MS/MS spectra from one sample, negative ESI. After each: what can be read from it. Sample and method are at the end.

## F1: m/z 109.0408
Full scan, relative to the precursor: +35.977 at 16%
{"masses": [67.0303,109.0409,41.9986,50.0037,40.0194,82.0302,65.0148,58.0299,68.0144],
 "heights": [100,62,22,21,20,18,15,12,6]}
Ion C5H5N2O-, likely [M-H]- of C5H6N2O; structure open. tR 1.6 min. Collision energy 77.
Peak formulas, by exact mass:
- 109.0409 = C5H5N2O- (precursor)
- 82.0302 = C4H4NO- loss of HCN
- 68.0144 = C3H2NO- loss of C2H3N
- 67.0303 = C3H3N2- loss of C2H2O
- 65.0148 = C3HN2- loss of C2H4O
- 50.0037 = C3N- loss of C2H5NO
- 41.9986 = CNO- loss of C4H5N
- 40.0194 = C2H2N- loss of C3H3NO
Possible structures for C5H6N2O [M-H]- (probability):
- N-[(Z)-2-cyanoethenyl]acetamide, CC(=O)NC=CC#N 0.31
- N-(1-cyanoethenyl)acetamide, C=C(C#N)NC(C)=O 0.08
- something else 0.61

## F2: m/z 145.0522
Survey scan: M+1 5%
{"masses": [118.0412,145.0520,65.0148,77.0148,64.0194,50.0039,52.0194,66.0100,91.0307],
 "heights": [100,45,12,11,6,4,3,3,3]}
Composition C7H5N4-; not identified further. tR 1.5 min. Collision energy 77.
Peak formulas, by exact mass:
- 145.0520 = C7H5N4- (precursor)
- 118.0412 = C6H4N3- loss of HCN
- 77.0148 = C4HN2- loss of C3H4N2
- 65.0148 = C3HN2- loss of C4H4N2
- 64.0194 = C4H2N- loss of C3H3N3
- 50.0039 = C3N- loss of C4H5N3

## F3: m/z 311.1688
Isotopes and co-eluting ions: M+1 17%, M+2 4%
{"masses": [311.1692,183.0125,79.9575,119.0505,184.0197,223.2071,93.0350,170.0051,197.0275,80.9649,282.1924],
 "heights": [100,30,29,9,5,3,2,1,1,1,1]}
Ion C17H27O3S-, likely [M-H]- of C17H28O3S; structure open. tR 1.5 min. Collision energy 77.
Peak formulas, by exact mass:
- 311.1692 = C17H27O3S- (precursor)
- 223.2071 = C15H27O- loss of C2O2S
- 184.0197 = C8H8O3S-•
- 183.0125 = C8H7O3S- loss of C9H20
- 119.0505 = C8H7O- loss of C9H20O2S
- 93.0350 = C6H5O-
Possible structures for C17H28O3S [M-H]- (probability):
- 4-undecan-3-ylbenzenesulfonic acid, CCCCCCCCC(CC)c1ccc(S(=O)(=O)O)cc1 0.08
- 4-undecan-2-ylbenzenesulfonic acid, CCCCCCCCCC(C)c1ccc(S(=O)(=O)O)cc1 0.08
- something else 0.84

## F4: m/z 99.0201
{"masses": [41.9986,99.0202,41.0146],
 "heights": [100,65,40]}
Ion C3H3N2O2-, likely [M-H]- of C3H4N2O2; structure open. tR 1.6 min. Collision energy 77.
Peak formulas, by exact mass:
- 99.0202 = C3H3N2O2- (precursor)
- 41.9986 = CNO- loss of C2H3NO
Possible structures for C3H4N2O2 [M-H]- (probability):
- Hydantoin, O=C1CNC(=O)N1 0.15
- 2-amino-1,3-oxazol-4-one, NC1=NC(=O)CO1 0.09
- N#CNC(=O)CO (in silico) 0.07
- something else 0.69

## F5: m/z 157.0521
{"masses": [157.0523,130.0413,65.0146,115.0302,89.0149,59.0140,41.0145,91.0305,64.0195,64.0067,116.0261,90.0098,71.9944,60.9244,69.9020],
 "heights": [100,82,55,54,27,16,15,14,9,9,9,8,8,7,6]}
Ion C8H5N4-, likely [M-H]- of C8H6N4; structure open. tR 1.5 min. Collision energy 77.
Peak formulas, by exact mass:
- 157.0523 = C8H5N4- (precursor)
- 130.0413 = C7H4N3- loss of HCN
- 91.0305 = C5H3N2- loss of C3H2N2
- 90.0098 = C4N3- loss of C4H5N
- 65.0146 = C3HN2- loss of C5H4N2
- 64.0195 = C4H2N- loss of C4H3N3
- 64.0067 = C3N2-•
Possible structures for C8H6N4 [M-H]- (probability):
- [3-(cyanoamino)phenyl]cyanamide, N#CNc1cccc(NC#N)c1 0.34
- 1H-benzimidazol-2-ylcyanamide, N#CNc1nc2ccccc2[nH]1 0.11
- 2-amino-3H-benzimidazole-5-carbonitrile, N#Cc1ccc2nc(N)[nH]c2c1 0.04
- [2-(cyanoamino)phenyl]cyanamide, N#CNc1ccccc1NC#N 0.04
- something else 0.47

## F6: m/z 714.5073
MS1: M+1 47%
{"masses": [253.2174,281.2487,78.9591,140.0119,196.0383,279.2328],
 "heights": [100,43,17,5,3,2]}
[M-H]- of PE 16:1_18:1, C39H74NO8P (rule-based lipid annotation). tR 1.6 min. Collision energy 77.
Peak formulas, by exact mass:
- 281.2487 = C18H33O2-
- 253.2174 = C16H29O2-
- 140.0119 = C2H7NO4P-
- 78.9591 = O3P-

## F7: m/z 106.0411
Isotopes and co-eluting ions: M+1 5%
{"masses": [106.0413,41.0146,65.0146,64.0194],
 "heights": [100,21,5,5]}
Composition C5H4N3-; not identified further. tR 1.6 min. Collision energy 77.
Peak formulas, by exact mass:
- 106.0413 = C5H4N3- (precursor)
- 65.0146 = C3HN2- loss of C2H3N
- 64.0194 = C4H2N- loss of CH2N2

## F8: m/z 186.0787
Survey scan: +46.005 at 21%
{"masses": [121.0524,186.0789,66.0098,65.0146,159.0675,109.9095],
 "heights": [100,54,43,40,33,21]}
Ion C9H8N5-, likely [M-H]- of C9H9N5; structure open. tR 1.6 min. Collision energy 77.
Peak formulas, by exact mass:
- 186.0789 = C9H8N5- (precursor)
- 159.0675 = C8H7N4- loss of HCN
- 121.0524 = C5H5N4- loss of C4H3N
- 65.0146 = C3HN2- loss of C6H7N3
Possible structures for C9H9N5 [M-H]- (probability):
- C1=c2cc([nH]c3ncnc(n3)[nH]2)CC1 0.08
- Cc1cc(N)n2nc(C)c(C#N)c2n1 0.05
- CC1=Nc2c(C#N)ncn2N=C(C)C1 0.03
- something else 0.84

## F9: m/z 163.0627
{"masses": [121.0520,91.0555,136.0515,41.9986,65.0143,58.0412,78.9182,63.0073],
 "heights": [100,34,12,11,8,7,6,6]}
Ion C7H7N4O-, likely [M-H]- of C7H8N4O; structure open. tR 1.6 min. Collision energy 77.
Peak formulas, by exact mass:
- 136.0515 = C6H6N3O- loss of HCN
- 121.0520 = C5H5N4- loss of C2H2O
- 65.0143 = C3HN2- loss of C4H6N2O
- 41.9986 = CNO- loss of C6H7N3
Possible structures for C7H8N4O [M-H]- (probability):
- 2,5-dimethyl-1H-[1,2,4]triazolo[1,5-a]pyrimidin-7-one, Cc1cc(=O)n2[nH]c(C)nc2n1 0.13
- 2-amino-5-methyl-6H-pyrazolo[1,5-a]pyrimidin-7-one, CC1=Nc2cc(N)nn2C(=O)C1 0.03
- something else 0.84

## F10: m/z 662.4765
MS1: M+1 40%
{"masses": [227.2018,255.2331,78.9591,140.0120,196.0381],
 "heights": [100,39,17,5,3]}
phosphatidylethanolamine; PE 14:0_16:0; C35H70NO8P; [M-H]-. The spectrum gives chain length, not branching or attachment site. tR 1.5 min. Collision energy 77.
Peak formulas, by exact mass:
- 255.2331 = C16H31O2-
- 227.2018 = C14H27O2-
- 140.0120 = C2H7NO4P-
- 78.9591 = O3P-

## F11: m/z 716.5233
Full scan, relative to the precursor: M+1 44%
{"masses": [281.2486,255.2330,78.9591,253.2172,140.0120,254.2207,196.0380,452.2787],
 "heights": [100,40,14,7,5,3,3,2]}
phosphatidylethanolamine; PE 16:0_18:1; C39H76NO8P; [M-H]-. tR 1.5 min. Collision energy 77.
Peak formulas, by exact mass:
- 281.2486 = C18H33O2-
- 255.2330 = C16H31O2-
- 253.2172 = C16H29O2-
- 140.0120 = C2H7NO4P-
- 78.9591 = O3P-

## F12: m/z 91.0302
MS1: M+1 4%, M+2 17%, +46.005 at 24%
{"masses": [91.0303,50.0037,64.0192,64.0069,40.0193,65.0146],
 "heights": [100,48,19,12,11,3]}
Composition C5H3N2-; not identified further. tR 1.6 min. Collision energy 77.
Peak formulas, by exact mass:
- 91.0303 = C5H3N2- (precursor)
- 65.0146 = C3HN2- loss of C2H2
- 64.0192 = C4H2N- loss of HCN
- 64.0069 = C3N2-•
- 50.0037 = C3N- loss of C2H3N

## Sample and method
Species: Escherichia coli
Instrument: Thermo Orbitrap Exploris 240
Material: bacterial cell pellet
Dose: 4x MIC
Time: 4 h
Strain: clinical isolate
Dataset: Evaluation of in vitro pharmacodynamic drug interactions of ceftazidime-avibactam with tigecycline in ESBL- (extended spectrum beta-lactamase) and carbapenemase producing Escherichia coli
